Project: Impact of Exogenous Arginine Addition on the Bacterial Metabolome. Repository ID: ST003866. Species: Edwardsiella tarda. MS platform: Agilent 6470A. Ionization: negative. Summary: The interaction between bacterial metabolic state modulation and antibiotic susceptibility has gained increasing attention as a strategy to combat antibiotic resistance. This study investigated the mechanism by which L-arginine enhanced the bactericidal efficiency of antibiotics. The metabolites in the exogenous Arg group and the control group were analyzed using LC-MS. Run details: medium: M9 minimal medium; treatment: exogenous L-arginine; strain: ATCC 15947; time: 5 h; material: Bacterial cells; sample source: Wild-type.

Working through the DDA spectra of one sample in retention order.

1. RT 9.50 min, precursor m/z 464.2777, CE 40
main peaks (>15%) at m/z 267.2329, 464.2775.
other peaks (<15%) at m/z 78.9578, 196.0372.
Fragments are those of a lysophosphatidylethanolamine. Mass fits LPE 17:1, C22H44NO7P, as [M-H]-.
Assigned peaks: 78.9578 O3P-; 196.0372 C5H11NO5P-; 267.2329 C17H31O2-; 464.2775 C22H43NO7P- precursor

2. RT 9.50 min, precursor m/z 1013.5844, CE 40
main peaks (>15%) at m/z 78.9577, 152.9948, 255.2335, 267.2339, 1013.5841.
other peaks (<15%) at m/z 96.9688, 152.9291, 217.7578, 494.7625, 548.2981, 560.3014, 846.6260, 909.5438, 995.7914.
C48H91N2O16P2-; most likely C24H46NO8P as [2M-H]-. No structure assigned. Class: Glycerophospholipids. This ion alone may not settle the call.
Assigned peaks: 78.9577 O3P-; 96.9688 H2O4P-; 255.2335 C16H31O2-; 267.2339 C17H31O2-; 1013.5841 C48H91N2O16P2- precursor

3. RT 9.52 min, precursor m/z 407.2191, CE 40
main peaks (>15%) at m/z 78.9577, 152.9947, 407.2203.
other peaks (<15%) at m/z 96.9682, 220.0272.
Composition C19H36O7P-; not identified further. Class: Glycerophospholipids. Possibly formed in the source.
Assigned peaks: 78.9577 O3P-; 96.9682 H2O4P-; 152.9947 C3H6O5P-; 407.2203 C19H36O7P- precursor

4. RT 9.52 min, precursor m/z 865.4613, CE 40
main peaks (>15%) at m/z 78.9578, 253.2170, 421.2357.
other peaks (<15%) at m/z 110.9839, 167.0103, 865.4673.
Unknown.

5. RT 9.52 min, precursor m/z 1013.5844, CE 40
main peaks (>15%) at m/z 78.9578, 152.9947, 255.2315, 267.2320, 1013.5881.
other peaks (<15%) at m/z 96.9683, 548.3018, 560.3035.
C48H91N2O16P2-; most likely C24H46NO8P as [2M-H]-. No structure assigned. Class: Glycerophospholipids. This ion alone may not settle the call.
Assigned peaks: 78.9578 O3P-; 96.9683 H2O4P-; 255.2315 C16H31O2-; 267.2320 C17H31O2-; 560.3035 C27H46NO11-; 1013.5881 C48H91N2O16P2- precursor

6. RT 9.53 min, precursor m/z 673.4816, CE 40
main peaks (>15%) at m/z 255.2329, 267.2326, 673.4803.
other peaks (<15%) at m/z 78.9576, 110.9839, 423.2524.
C37H70O8P-; most likely C37H71O8P as [M-H]-. No structure assigned. Class: Glycerophospholipids.
Assigned peaks: 78.9576 O3P-; 110.9839 CH4O4P-; 255.2329 C16H31O2-; 267.2326 C17H31O2-; 423.2524 C20H40O7P-; 673.4803 C37H70O8P- precursor
Possible structures for C37H71O8P [M-H]- (probability): CCCCCCCC=CCCCCCCCC(=O)OC(COC(=O)CCCCCCCCCCCCCCC)COP(=O)(O)OC 0.16; none of these 0.84

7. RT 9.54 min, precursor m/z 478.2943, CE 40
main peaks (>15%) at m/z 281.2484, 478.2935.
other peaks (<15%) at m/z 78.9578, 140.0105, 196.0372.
Fragments are those of a lysophosphatidylethanolamine. Mass fits LPE 18:1, C23H46NO7P, as [M-H]-. The chain is known only by its carbons and double bonds.
Assigned peaks: 78.9578 O3P-; 140.0105 C2H7NO4P-; 196.0372 C5H11NO5P-; 281.2484 C18H33O2-; 478.2935 C23H45NO7P- precursor

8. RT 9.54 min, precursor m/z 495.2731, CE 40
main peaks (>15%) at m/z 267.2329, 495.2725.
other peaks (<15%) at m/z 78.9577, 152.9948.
lysophosphatidylglycerol; LPG 17:1; C23H45O9P; [M-H]-.
Assigned peaks: 78.9577 O3P-; 152.9948 C3H6O5P-; 267.2329 C17H31O2-; 495.2725 C23H44O9P- precursor
